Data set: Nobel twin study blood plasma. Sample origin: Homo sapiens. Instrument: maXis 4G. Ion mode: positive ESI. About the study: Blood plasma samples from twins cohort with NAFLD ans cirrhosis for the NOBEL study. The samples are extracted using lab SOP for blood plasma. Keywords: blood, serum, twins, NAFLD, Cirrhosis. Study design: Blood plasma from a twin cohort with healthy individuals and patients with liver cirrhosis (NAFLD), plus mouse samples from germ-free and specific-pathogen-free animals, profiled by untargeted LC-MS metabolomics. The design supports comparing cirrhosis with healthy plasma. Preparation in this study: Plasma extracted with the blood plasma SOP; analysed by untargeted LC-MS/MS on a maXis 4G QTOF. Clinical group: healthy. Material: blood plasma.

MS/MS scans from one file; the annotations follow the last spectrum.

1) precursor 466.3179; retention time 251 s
466.3166 : 17 <C26H44NO6+ (precursor)>
448.3062 : 13 <C26H42NO5+>
431.2972 : 19
430.2965 : 65 <C26H40NO4+>
416.0676 : 6
414.3073 : 10
413.2879 : 51
412.2859 : 100 <C26H38NO3+>
404.9824 : 7
364.9274 : 8
356.2616 : 11 <C23H34NO2+>
355.2630 : 13 <C24H35O2+>
354.2811 : 6 <C24H36NO+>
338.2564 : 15 <C16H36NO6+>
337.2589 : 32 <C17H37O6+>
330.2193 : 6
327.2766 : 6
320.2450 : 9 <C16H34NO5+>
320.1763 : 7
319.2501 : 14 <C17H35O5+>
304.1943 : 7
255.1779 : 9
239.1835 : 8
227.1572 : 11
226.0515 : 7
215.1662 : 6 <C12H23O3+>
211.1429 : 7
209.1353 : 16
205.1554 : 8
200.1166 : 6
182.1062 : 6
169.1051 : 17
167.0919 : 6 <C6H15O5+>
158.1134 : 7
145.1045 : 10
131.0856 : 20 <C10H11+>
2) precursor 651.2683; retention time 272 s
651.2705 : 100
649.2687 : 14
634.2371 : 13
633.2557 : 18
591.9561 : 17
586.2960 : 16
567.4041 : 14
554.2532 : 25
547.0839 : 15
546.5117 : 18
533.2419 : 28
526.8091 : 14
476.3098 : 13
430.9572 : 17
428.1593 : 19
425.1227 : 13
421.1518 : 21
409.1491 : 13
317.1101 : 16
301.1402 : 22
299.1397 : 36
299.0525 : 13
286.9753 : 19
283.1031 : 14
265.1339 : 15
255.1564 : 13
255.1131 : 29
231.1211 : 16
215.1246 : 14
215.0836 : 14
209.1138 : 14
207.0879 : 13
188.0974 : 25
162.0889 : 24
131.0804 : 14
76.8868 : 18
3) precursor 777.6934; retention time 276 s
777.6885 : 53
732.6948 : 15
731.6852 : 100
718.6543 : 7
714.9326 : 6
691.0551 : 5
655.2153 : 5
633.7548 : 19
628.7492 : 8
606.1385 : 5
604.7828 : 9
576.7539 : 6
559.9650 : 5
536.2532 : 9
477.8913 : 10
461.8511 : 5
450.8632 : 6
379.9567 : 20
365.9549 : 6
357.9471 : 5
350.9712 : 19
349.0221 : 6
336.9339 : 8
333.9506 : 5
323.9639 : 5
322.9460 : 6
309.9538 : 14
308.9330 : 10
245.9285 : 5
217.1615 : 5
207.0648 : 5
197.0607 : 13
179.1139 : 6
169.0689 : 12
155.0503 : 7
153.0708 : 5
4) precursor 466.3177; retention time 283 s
441.5294 : 7
431.3007 : 23
430.2975 : 100 <C26H40NO4+>
413.2978 : 23
412.2863 : 30 <C26H38NO3+>
399.0851 : 7
389.0973 : 8
387.2531 : 8 <C24H35O4+>
355.2742 : 11
339.2181 : 7 <C19H31O5+>
338.2577 : 13
338.1631 : 7 <C17H24NO6+>
337.2541 : 20 <C24H33O+>
319.2419 : 35 <C24H31+>
279.1688 : 8
262.1676 : 8 <C12H24NO5+>
257.1079 : 7
255.1720 : 11
242.1801 : 7
241.1976 : 11 <C18H25+>
230.1793 : 11
227.1366 : 15
225.1619 : 7
213.1731 : 16
211.1470 : 7
203.1384 : 7
183.1176 : 8 <C14H15+>
158.0811 : 8 <C7H12NO3+>
151.1088 : 14
149.1334 : 7 <C11H17+>
142.0766 : 6
133.1091 : 11
131.0855 : 21 <C10H11+>
121.1032 : 8
117.0747 : 9
81.0719 : 6
5) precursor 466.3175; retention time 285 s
466.3207 : 24 <C26H44NO6+ (precursor)>
448.3071 : 20 <C26H42NO5+>
432.2974 : 5
431.2991 : 23
430.2955 : 73 <C26H40NO4+>
414.2953 : 9
413.2899 : 41
412.2842 : 100
355.2468 : 4
338.2580 : 14
337.2535 : 32 <C24H33O+>
320.2404 : 5
319.2410 : 11
295.2401 : 5
295.2066 : 5
293.2375 : 4
243.1721 : 5
241.1629 : 6
227.1817 : 11 <C17H23+>
227.1456 : 8
213.1675 : 4
211.1446 : 7
210.1350 : 4
209.1328 : 15 <C16H17+>
199.1489 : 10 <C15H19+>
187.1493 : 4 <C14H19+>
185.1317 : 8
173.1349 : 4
159.1180 : 9 <C12H15+>
158.0802 : 5
157.1004 : 8
145.1023 : 7
135.1162 : 4
133.1028 : 6
119.0886 : 4
95.0884 : 4
6) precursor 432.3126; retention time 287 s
432.3126 : 30 <C26H42NO4+ (precursor)>
416.3058 : 12
415.3001 : 42
414.2997 : 100 <C26H40NO3+>
413.2848 : 7
339.2682 : 27 <C24H35O+>
322.0888 : 6
321.2573 : 13 <C24H33+>
321.2118 : 6
307.2043 : 7
306.2073 : 6 <C18H28NO3+>
297.8565 : 8
296.2338 : 9
279.2125 : 11
255.2105 : 11 <C19H27+>
239.9538 : 5
223.1475 : 5
217.1674 : 9
216.1842 : 10
216.0607 : 7
203.1800 : 7 <C15H23+>
198.1380 : 6
189.1629 : 7
188.1125 : 9
187.1095 : 8
173.1364 : 7
172.0818 : 6
161.1320 : 7
159.1207 : 7
159.0285 : 7
158.0783 : 9
152.1142 : 7
149.1009 : 10
149.0681 : 8
147.1291 : 6
76.0393 : 14 <C2H6NO2+>
7) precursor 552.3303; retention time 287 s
552.3322 : 67 <C26H51NO9P+ (precursor)>
547.1859 : 4
536.1782 : 7
534.3262 : 7
534.0030 : 4
527.9889 : 7
526.5098 : 6
511.2288 : 4
462.9198 : 6
455.2978 : 12
454.2936 : 54 <C21H45NO7P+>
433.9514 : 8
429.1544 : 4
404.9913 : 4
394.1957 : 6
390.1676 : 5
364.2392 : 5
353.0203 : 4
342.2813 : 6 <C23H36NO+>
291.9799 : 5
273.1056 : 5
265.9798 : 5
258.9207 : 4
254.0126 : 4
247.9312 : 4
245.8435 : 4
235.0555 : 5
221.0378 : 5 <C11H10O3P+>
186.0788 : 6
185.0745 : 8
184.0749 : 100 <C5H15NO4P+>
165.1271 : 6
159.1237 : 6
155.9830 : 5
125.0001 : 22 <C2H6O4P+>
104.1068 : 13 <C5H14NO+>
8) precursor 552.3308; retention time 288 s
552.3351 : 69 <C26H51NO9P+ (precursor)>
548.3241 : 7
534.3221 : 6 <C26H49NO8P+>
518.9974 : 6
507.5023 : 17
483.8726 : 6
471.4772 : 11
460.0033 : 7
456.2920 : 8
455.3008 : 42
454.2889 : 88 <C25H43O5P+•>
407.6731 : 9
345.8691 : 9
340.1349 : 8
311.1961 : 13
310.9401 : 7
303.8589 : 9
303.2351 : 8 <C20H31O2+>
267.1591 : 8 <C15H23O4+>
227.1199 : 7
222.9805 : 6
211.1554 : 12
208.0732 : 10 <C7H15NO4P+>
191.1811 : 12 <C14H23+>
185.0706 : 8
184.0744 : 100 <C5H15NO4P+>
167.9375 : 7
166.0656 : 9 <C12H8N+>
149.0109 : 10
135.0417 : 9
133.9703 : 10
127.9444 : 5
124.9978 : 5
115.9547 : 8
104.1097 : 41
86.0967 : 7 <C5H12N+>
9) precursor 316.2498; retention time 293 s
316.2498 : 100 <C17H34NO4+ (precursor)>
304.0617 : 2
299.0377 : 2
279.2204 : 3
277.0329 : 2
269.0957 : 3
266.1307 : 3
258.1817 : 1
257.1723 : 3
255.1136 : 2
239.8162 : 3
201.0718 : 3
185.1059 : 2
179.8340 : 3
170.1101 : 2
154.1333 : 3
143.0526 : 3
137.1300 : 4
133.1008 : 3 <C10H13+>
129.0763 : 2
110.1017 : 4
86.0312 : 5
85.0290 : 34 <C4H5O2+>
10) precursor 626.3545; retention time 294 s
626.3522 : 6 <C32H52NO11+ (precursor)>
623.0381 : 11
609.3555 : 5
608.3450 : 9 <C32H50NO10+>
591.3353 : 4
590.3315 : 23 <C32H48NO9+>
451.3241 : 13
450.3217 : 35 <C26H44NO5+>
433.3155 : 15
432.3134 : 70 <C26H42NO4+>
416.3139 : 6
415.3078 : 26
414.3035 : 100 <C26H40NO3+>
340.2707 : 4
339.2662 : 14
321.2567 : 15
320.2192 : 4
244.1850 : 4
243.1631 : 4
229.1589 : 6 <C16H21O+>
215.1824 : 5
212.1526 : 4
203.1438 : 5 <C14H19O+>
201.1634 : 8
187.1469 : 3
173.1317 : 4
161.1331 : 5 <C12H17+>
158.0825 : 4
149.1351 : 7
147.1198 : 6
145.1033 : 4
141.0213 : 6
135.1153 : 4
107.0856 : 5 <C8H11+>
93.0714 : 4
76.0389 : 4
11) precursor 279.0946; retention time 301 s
279.0941 : 100 <C18H16OP+ (precursor)>
277.1872 : 4
277.1411 : 1
277.0432 : 2
274.9753 : 2
252.8763 : 2
250.9466 : 2
242.9711 : 1
237.0901 : 4
219.0580 : 3
211.0556 : 2
202.0473 : 5
201.0475 : 35 <C12H10OP+>
183.0325 : 3
180.8846 : 3
175.0559 : 3
174.0576 : 2
173.0507 : 3
171.0368 : 2
170.0281 : 6
164.9272 : 3
155.1442 : 1
154.0766 : 4
123.0847 : 3
12) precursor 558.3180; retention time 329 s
558.3176 : 100 <C26H50NNaO8P+ (precursor)>
556.3026 : 6
555.8091 : 11
555.3084 : 11
542.3308 : 3
518.3326 : 3
501.2434 : 3
500.2493 : 15
499.2444 : 71 <C23H41NaO8P+>
471.1887 : 3
438.3018 : 3 <C21H45NO6P+>
437.2068 : 5
376.2594 : 3 <C17H40NNaO4P+>
375.2498 : 16
335.2569 : 2
335.1934 : 5
317.1785 : 4
184.0739 : 17
146.9823 : 17 <C2H5NaO4P+>
104.1068 : 64 <C5H14NO+>
86.0968 : 8 <C5H12N+>
13) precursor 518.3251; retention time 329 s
518.3276 : 100 <C26H49NO7P+ (precursor)>
515.3771 : 5
515.2318 : 5
507.8581 : 6
507.4937 : 5
501.3633 : 5
500.3337 : 9
500.3103 : 8
465.7837 : 6
442.2522 : 9 <C23H39O6P+•>
441.1829 : 5
435.2409 : 5
427.0693 : 5
417.9303 : 7
416.2227 : 7 <C20H35NO6P+>
378.2470 : 6
375.1959 : 6 <C18H32O6P+>
359.2576 : 5 <C23H35O3+>
315.1563 : 7 <C12H28O7P+>
312.0542 : 6
303.2260 : 7
300.1089 : 7
299.1260 : 5 <C11H24O7P+>
275.9408 : 8
258.7716 : 7
258.1094 : 5
244.0159 : 6
237.1435 : 7
212.9728 : 7
208.9911 : 7
202.9789 : 7
184.0743 : 87 <C5H15NO4P+>
159.0449 : 6 <C10H7O2+>
125.0000 : 21 <C2H6O4P+>
104.1069 : 40 <C5H14NO+>
86.0964 : 6 <C5H12N+>
14) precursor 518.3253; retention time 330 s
518.3226 : 99 <C26H49NO7P+ (precursor)>
515.3052 : 20
507.5518 : 9
507.4679 : 10
499.0362 : 9
498.4768 : 18
479.7682 : 9
479.1319 : 9
477.2503 : 10
463.3182 : 10 <C24H48O6P+>
461.2444 : 20
461.1910 : 9
461.0494 : 14
432.8571 : 15
425.0762 : 8
422.7202 : 12
387.9540 : 12
377.8860 : 12
359.0999 : 17
341.1117 : 14
339.1541 : 9
317.2511 : 22
288.2192 : 10 <C15H30NO4+>
277.1650 : 14
267.1970 : 9 <C16H27O3+>
266.8119 : 13
244.2191 : 10
230.0439 : 11 <C5H13NO7P+>
229.1339 : 9
228.9230 : 9
192.0463 : 11
184.0757 : 100 <C12H10NO+>
162.9487 : 8
130.0887 : 11
104.1084 : 17 <C5H14NO+>
93.0730 : 21
15) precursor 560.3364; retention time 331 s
558.3199 : 28
557.0789 : 5
555.7225 : 6
544.3264 : 6
543.3361 : 30 <C28H50NO7P+•>
542.3242 : 83 <C28H49NO7P+>
540.3146 : 6
525.2781 : 7
524.7017 : 6
514.6790 : 5
506.2631 : 6
501.2427 : 6
499.2356 : 18
488.2808 : 7 <C24H43NO7P+>
486.9617 : 8
476.2369 : 6
468.7154 : 7
464.2771 : 6 <C22H43NO7P+>
453.2224 : 5
445.1410 : 5
439.3056 : 5
438.2907 : 8
412.2840 : 6
406.9223 : 7
381.1008 : 9
340.9728 : 8
307.0012 : 9
268.2153 : 6
201.1374 : 9
185.0778 : 8
184.0740 : 100 <C5H15NO4P+>
166.0647 : 8
163.1183 : 7
149.1301 : 9
124.9979 : 9
104.1061 : 31
16) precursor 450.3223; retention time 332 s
433.3139 : 14
432.3128 : 38 <C26H42NO4+>
416.3069 : 6
415.3041 : 34
414.3026 : 100 <C26H40NO3+>
340.2709 : 4
339.2673 : 12
321.2586 : 8 <C24H33+>
215.1812 : 4 <C16H23+>
201.1652 : 9 <C15H21+>
161.1341 : 4 <C12H17+>
158.0817 : 4 <C7H12NO3+>
147.1174 : 4 <C11H15+>
17) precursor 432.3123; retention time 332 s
430.1711 : 6
416.3068 : 10
415.3040 : 19
414.3035 : 100 <C26H40NO3+>
393.0741 : 8
339.2705 : 28 <C24H35O+>
333.8907 : 7
325.2223 : 6
321.2534 : 9
320.2202 : 8
306.9122 : 6
280.2118 : 6
257.1724 : 8
254.2110 : 6
231.1831 : 7
211.1467 : 10
203.1667 : 6
202.1708 : 11
201.1708 : 11
196.1250 : 7
177.1266 : 8
176.9558 : 6
175.1448 : 11
173.1312 : 6
165.0911 : 6 <C10H13O2+>
158.0785 : 6
143.0862 : 9 <C11H11+>
133.1012 : 12 <C10H13+>
133.0214 : 6
121.1025 : 7 <C9H13+>
121.0817 : 6
119.0830 : 6
105.0719 : 8
95.0861 : 7 <C7H11+>
81.0694 : 7 <C6H9+>
76.0041 : 6 <CH2NO3+>
18) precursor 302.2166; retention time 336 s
302.2184 : 38 <C16H32NO2S+ (precursor)>
286.1903 : 24
285.1912 : 100 <C16H29O2S+>
283.2519 : 4
236.9333 : 4
225.1874 : 10 <C14H25O2+>
208.1827 : 8
207.1743 : 84 <C14H23O+>
189.1648 : 38 <C14H21+>
166.1702 : 10
165.1648 : 71 <C12H21+>
163.1479 : 19 <C12H19+>
155.1078 : 4
151.1138 : 5
147.1141 : 15
137.1320 : 5
133.1034 : 6
125.1357 : 5
124.1195 : 5
123.1157 : 5
123.0818 : 11 <C8H11O+>
119.0861 : 10 <C9H11+>
118.9194 : 4
115.0740 : 4
114.0591 : 4
111.1175 : 5 <C8H15+>
109.1026 : 30 <C8H13+>
105.0730 : 7 <C5H13S+>
99.0825 : 4
97.1058 : 4
95.0860 : 21 <C7H11+>
93.0705 : 15 <C7H9+>
84.0893 : 4
83.0853 : 11 <C6H11+>
81.0702 : 10 <C6H9+>
79.0544 : 8 <C6H7+>

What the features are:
1 (466.3179): Ion formula C26H44NO6+; adduct and structure open. Likely class: Steroids and steroid derivatives. (p = 1.00)
2 (651.2683): Not annotated.
3 (777.6934): Unknown.
4 (466.3177): Ion formula C26H44NO6+; adduct and structure open. Likely class: Steroids and steroid derivatives.
5 (466.3175): C26H43NO6, seen as [M+H]+. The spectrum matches glycocholic acid, CC(CCC(=O)NCC(=O)O)C1CCC2C3C(O)CC4CC(O)CCC4(C)C3CC(O)C12C (MSI level 2). Regioisomers cannot be ruled out by MS2. Compound class: Lipids and lipid-like molecules > Steroids and steroid derivatives.
6 (432.3126): Ion formula C26H42NO4+; adduct and structure open.
7 (552.3303): Ion formula C26H51NO9P+; adduct and structure open.
8 (552.3308): Ion formula C26H51NO9P+; adduct and structure open.
9 (316.2498): Ion formula C17H34NO4+; adduct and structure open. Likely class: Fatty Acyls.
10 (626.3545): C32H52NO11+; most likely C32H51NO11 as [M+H]+. No structure assigned.
Structure candidates for C32H51NO11 [M+H]+, most likely first: Glycochenodeoxycholic acid 3-glucuronide, CC(CCC(=O)NCC(=O)O)C1CCC2C3C(O)CC4CC(OC5OC(C(=O)O)C(O)C(O)C5O)CCC4(C)C3CCC12C, p=0.14 | CC(CCC(=O)NCC(=O)O)C1CCC2C3CCC4CC(OC5OC(C(=O)O)C(O)C(O)C5O)CCC4(C)C3CC(O)C12C (in silico), p=0.08 | none of these, p=0.78
11 (279.0946): C18H15OP, seen as [M+H]+; assigned to Triphenylphosphine oxide, O=P(c1ccccc1)(c1ccccc1)c1ccccc1. Likely class: Benzene and substituted derivatives.
Structure candidates for C18H15OP [M+H]+, most likely first: Triphenylphosphine oxide, O=P(c1ccccc1)(c1ccccc1)c1ccccc1, p=0.92 | none of these, p=0.08
12 (558.3180): [M+Na]+ of PC 18:1, C26H50NO8P.
13 (518.3251): Level 3: LPC 18:3 | C26H48NO7P | [M+H]+.
14 (518.3253): lysophosphatidylcholine; LPC 18:3; C26H48NO7P; [M+H]+. Double-bond position and branching are not determined.
15 (560.3364): Ion formula C28H51NO8P+; adduct and structure open. Likely class: Glycerophospholipids. (p = 0.94)
16 (450.3223): C26H43NO5, seen as [M+H]+. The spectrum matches Glycoursodeoxycholic acid, CC(CCC(=O)NCC(=O)O)C1CCC2C3C(O)CC4CC(O)CCC4(C)C3CCC12C (MSI level 2).
17 (432.3123): Ion formula C26H42NO4+; adduct and structure open.
18 (302.2166): Ion formula C16H32NO2S+; adduct and structure open.
